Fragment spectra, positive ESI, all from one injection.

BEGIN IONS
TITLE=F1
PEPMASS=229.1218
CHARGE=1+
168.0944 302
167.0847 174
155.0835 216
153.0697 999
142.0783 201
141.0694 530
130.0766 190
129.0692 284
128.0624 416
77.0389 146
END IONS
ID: Composition C15H17O2+; not identified further. Estimated probability 1.00. Retention time: 1.0 min.
Fragment ions: 167.0847 C13H11+ loss of C2H6O2; 153.0697 C12H9+ loss of C3H8O2; 142.0783 C11H10+•; 141.0694 C11H9+ loss of C4H8O2; 130.0766 C10H10+•; 129.0692 C10H9+ loss of C5H8O2; 128.0624 C10H8+•; 77.0389 C6H5+ loss of C9H12O2

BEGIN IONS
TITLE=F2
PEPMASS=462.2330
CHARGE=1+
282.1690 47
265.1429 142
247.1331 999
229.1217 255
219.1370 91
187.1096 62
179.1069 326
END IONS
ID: Likely formula C21H32O10 ([M+NH4]+, ion C21H36NO10+). Estimated probability 0.99. Retention time: 1.0 min.
Fragment ions: 282.1690 C15H24NO4+ loss of C6H12O6; 265.1429 C15H21O4+ loss of C6H15NO6; 247.1331 C15H19O3+; 229.1217 C15H17O2+; 219.1370 C14H19O2+; 179.1069 C11H15O2+

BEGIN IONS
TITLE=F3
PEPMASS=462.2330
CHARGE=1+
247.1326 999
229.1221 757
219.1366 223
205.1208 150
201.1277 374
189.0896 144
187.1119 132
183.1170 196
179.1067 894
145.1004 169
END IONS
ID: Likely formula C21H32O10 ([M+NH4]+, ion C21H36NO10+). Estimated probability 0.98. Retention time: 1.0 min.
Fragment ions: 247.1326 C15H19O3+; 229.1221 C15H17O2+; 219.1366 C14H19O2+; 205.1208 C13H17O2+; 201.1277 C14H17O+; 189.0896 C12H13O2+; 187.1119 C13H15O+; 183.1170 C14H15+; 179.1067 C11H15O2+; 145.1004 C11H13+

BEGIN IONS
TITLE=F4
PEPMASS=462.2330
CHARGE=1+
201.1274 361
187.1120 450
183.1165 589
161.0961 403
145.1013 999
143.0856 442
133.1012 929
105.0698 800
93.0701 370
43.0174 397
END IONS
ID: Likely formula C21H32O10 ([M+NH4]+, ion C21H36NO10+). Estimated probability 0.98. Retention time: 1.0 min.
Fragment ions: 201.1274 C14H17O+; 187.1120 C13H15O+; 183.1165 C14H15+; 161.0961 C11H13O+; 145.1013 C11H13+; 143.0856 C11H11+; 133.1012 C10H13+; 105.0698 C8H9+; 93.0701 C7H9+; 43.0174 C2H3O+

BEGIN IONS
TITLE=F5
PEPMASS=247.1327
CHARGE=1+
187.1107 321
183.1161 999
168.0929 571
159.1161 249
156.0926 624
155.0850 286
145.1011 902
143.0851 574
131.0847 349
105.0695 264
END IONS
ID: Composition C15H19O3+; not identified further. Estimated probability 1.00. Retention time: 1.0 min.
Fragment ions: 187.1107 C13H15O+ loss of C2H4O2; 183.1161 C14H15+ loss of CH2O2 + H2O; 168.0929 C13H12+•; 159.1161 C12H15+ loss of C3H4O3; 156.0926 C12H12+•; 155.0850 C12H11+ loss of C3H8O3; 145.1011 C11H13+ loss of C4H6O3; 143.0851 C11H11+ loss of C4H8O3; 131.0847 C10H11+ loss of C5H8O3; 105.0695 C8H9+ loss of C7H10O3

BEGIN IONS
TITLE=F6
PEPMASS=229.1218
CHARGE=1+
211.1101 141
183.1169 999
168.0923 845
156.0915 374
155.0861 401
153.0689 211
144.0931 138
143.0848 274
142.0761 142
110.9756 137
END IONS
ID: Composition C15H17O2+; not identified further. Estimated probability 1.00. Retention time: 1.0 min.
Fragment ions: 211.1101 C15H15O+ loss of H2O; 183.1169 C14H15+ loss of CH2O2; 168.0923 C13H12+•; 155.0861 C12H11+ loss of C3H6O2; 153.0689 C12H9+ loss of C3H8O2; 144.0931 C11H12+•; 143.0848 C11H11+ loss of C4H6O2; 142.0761 C11H10+•

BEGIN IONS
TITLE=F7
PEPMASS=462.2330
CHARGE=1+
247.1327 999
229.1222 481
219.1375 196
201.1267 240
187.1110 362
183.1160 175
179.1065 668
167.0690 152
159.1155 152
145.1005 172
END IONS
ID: Likely formula C21H32O10 ([M+NH4]+, ion C21H36NO10+). Estimated probability 0.94. Retention time: 1.0 min.
Fragment ions: 247.1327 C15H19O3+; 229.1222 C15H17O2+; 219.1375 C14H19O2+; 201.1267 C14H17O+; 187.1110 C13H15O+; 183.1160 C14H15+; 179.1065 C11H15O2+; 167.0690 C9H11O3+; 159.1155 C12H15+; 145.1005 C11H13+

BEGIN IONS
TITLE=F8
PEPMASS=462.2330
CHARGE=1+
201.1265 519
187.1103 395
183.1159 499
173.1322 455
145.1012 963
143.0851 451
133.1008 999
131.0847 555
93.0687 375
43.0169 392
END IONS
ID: Composition C21H36NO10+; not identified further. Estimated probability 1.00. Retention time: 1.0 min.
Fragment ions: 201.1265 C14H17O+; 187.1103 C13H15O+; 183.1159 C14H15+; 173.1322 C13H17+; 145.1012 C11H13+; 143.0851 C11H11+; 133.1008 C10H13+; 131.0847 C10H11+; 93.0687 C7H9+; 43.0169 C2H3O+

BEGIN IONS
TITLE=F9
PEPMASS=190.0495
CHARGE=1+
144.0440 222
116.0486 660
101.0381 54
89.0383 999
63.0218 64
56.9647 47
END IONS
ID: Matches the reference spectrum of Kynurenic acid. Formula C10H7NO3, ion [M+H]+, structure O=C(O)c1cc(=O)c2ccccc2[nH]1. No standard was run, so an isomer is possible. Belongs to Quinolines and derivatives. Retention time: 1.0 min.
Fragment ions: 144.0440 C9H6NO+ loss of CH2O2; 116.0486 C8H6N+ loss of C2H2O3; 101.0381 C8H5+ loss of C2H3NO3; 89.0383 C7H5+ loss of C3H3NO3; 63.0218 C5H3+ loss of C5H5NO3

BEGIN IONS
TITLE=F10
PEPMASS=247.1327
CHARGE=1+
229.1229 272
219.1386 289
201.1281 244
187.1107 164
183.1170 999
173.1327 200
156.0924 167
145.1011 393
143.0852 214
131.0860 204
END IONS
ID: Composition C15H19O3+; not identified further. Estimated probability 1.00. Retention time: 1.0 min.
Fragment ions: 229.1229 C15H17O2+ loss of H2O; 219.1386 C14H19O2+ loss of CO; 201.1281 C14H17O+ loss of CH2O2; 187.1107 C13H15O+ loss of C2H4O2; 183.1170 C14H15+ loss of CH2O2 + H2O; 173.1327 C13H17+ loss of C2H2O3; 156.0924 C12H12+•; 145.1011 C11H13+ loss of C4H6O3; 143.0852 C11H11+ loss of C4H8O3; 131.0860 C10H11+ loss of C5H8O3

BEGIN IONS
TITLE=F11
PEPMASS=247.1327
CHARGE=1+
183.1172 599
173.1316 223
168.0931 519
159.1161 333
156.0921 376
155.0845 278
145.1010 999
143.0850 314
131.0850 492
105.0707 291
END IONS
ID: Composition C15H19O3+; not identified further. Estimated probability 1.00. Retention time: 1.0 min.
Fragment ions: 183.1172 C14H15+ loss of CH2O2 + H2O; 173.1316 C13H17+ loss of C2H2O3; 168.0931 C13H12+•; 159.1161 C12H15+ loss of C3H4O3; 156.0921 C12H12+•; 155.0845 C12H11+ loss of C3H8O3; 145.1010 C11H13+ loss of C4H6O3; 143.0850 C11H11+ loss of C4H8O3; 131.0850 C10H11+ loss of C5H8O3; 105.0707 C8H9+ loss of C7H10O3

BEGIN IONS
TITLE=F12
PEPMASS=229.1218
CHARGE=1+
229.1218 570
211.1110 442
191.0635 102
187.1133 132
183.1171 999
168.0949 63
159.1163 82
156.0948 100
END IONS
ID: Composition C15H17O2+; not identified further. Estimated probability 0.99. Retention time: 1.0 min.
Fragment ions: 229.1218 precursor; 211.1110 C15H15O+ loss of H2O; 183.1171 C14H15+ loss of CH2O2; 159.1163 C12H15+ loss of C3H2O2

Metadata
Source: Thapsia garganica
Preparation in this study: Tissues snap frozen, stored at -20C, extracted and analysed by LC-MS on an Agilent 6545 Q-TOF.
Data set: Thapsia Chemical Defense
Accession: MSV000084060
